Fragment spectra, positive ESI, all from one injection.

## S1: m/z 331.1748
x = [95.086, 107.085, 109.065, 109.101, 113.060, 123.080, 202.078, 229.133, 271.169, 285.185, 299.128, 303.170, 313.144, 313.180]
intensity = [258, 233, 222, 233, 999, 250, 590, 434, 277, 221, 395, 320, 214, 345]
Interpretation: Composition C16H27O7+; not identified further. This ion alone may not settle the call. Confidence 0.93. Observed at 487 s.
Peak formulas, by exact mass: 113.060 C6H9O2+ | 109.101 C8H13+ | 109.065 C7H9O+ | 107.085 C8H11+ | 95.086 C7H11+

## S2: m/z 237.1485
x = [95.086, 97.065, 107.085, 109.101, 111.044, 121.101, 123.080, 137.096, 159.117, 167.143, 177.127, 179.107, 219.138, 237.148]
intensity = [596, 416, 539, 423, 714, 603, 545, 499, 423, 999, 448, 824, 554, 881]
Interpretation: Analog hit: Dihydroartemisinin | CC1CCC2C(C)C(O)OC3OC4(C)CCC1C32OO4 | [M+H-2H2O]+ | delta -12.0000 | -C. Ion formula C14H21O3+. The scaffold is a hypothesis. Observed at 488 s.
Peak formulas, by exact mass: 237.148 C14H21O3+ (precursor) | 219.138 C14H19O2+ loss of H2O | 179.107 C11H15O2+ loss of C3H6O | 177.127 C12H17O+ loss of C2H4O2 | 159.117 C12H15+ loss of C2H6O3 | 109.101 C8H13+ | 107.085 C8H11+ | 97.065 C6H9O+ | 95.086 C7H11+

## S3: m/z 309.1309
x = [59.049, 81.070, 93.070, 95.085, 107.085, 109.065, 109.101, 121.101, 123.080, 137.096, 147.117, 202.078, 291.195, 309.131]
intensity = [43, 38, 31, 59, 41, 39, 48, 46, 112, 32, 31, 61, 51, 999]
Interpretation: Composition C14H22NaO6+; not identified further. This ion alone may not settle the call. Confidence 0.97. Observed at 489 s.
Peak formulas, by exact mass: 309.131 C14H22NaO6+ (precursor) | 147.117 C11H15+ | 109.101 C8H13+ | 109.065 C7H9O+ | 107.085 C8H11+ | 95.085 C7H11+ | 93.070 C7H9+ | 81.070 C6H9+ | 59.049 C3H7O+

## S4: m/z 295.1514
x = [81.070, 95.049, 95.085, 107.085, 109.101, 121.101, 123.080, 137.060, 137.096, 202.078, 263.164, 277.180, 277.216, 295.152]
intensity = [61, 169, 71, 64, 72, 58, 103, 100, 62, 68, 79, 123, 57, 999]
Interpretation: Likely formula C14H24O5 ([M+Na]+, ion C14H24NaO5+). This ion alone may not settle the call. Confidence 0.91. Observed at 493 s.
Peak formulas, by exact mass: 295.152 C14H24NaO5+ (precursor) | 137.060 C8H9O2+ | 109.101 C8H13+ | 107.085 C8H11+ | 95.085 C7H11+ | 95.049 C6H7O+ | 81.070 C6H9+

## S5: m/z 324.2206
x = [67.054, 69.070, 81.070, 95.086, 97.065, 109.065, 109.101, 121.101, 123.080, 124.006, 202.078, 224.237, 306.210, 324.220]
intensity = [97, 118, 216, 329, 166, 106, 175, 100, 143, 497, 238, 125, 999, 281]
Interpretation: Likely formula C15H33NO4S ([M+H]+, ion C15H34NO4S+). Likely class: Organic sulfonic acids and derivatives. Confidence 0.90. Observed at 494 s.
Peak formulas, by exact mass: 324.220 C15H34NO4S+ (precursor) | 306.210 C15H32NO3S+ loss of H2O | 224.237 C15H30N+ loss of H4O4S | 124.006 C2H6NO3S+ | 109.101 C8H13+ | 109.065 C7H9O+ | 97.065 C6H9O+ | 95.086 C7H11+ | 81.070 C6H9+ | 69.070 C5H9+ | 67.054 C5H7+
Possible structures for C15H33NO4S [M+H]+ (probability): 0.16 CCCCCCCCCCCCC(O)C(N)CS(=O)(=O)O (in silico) | 0.84 none of these

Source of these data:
Source given for the study: environmental samples
Extract: PPL solid-phase extraction
Material: algae extract 45% in marine DOM
Method: laboratory 19
Data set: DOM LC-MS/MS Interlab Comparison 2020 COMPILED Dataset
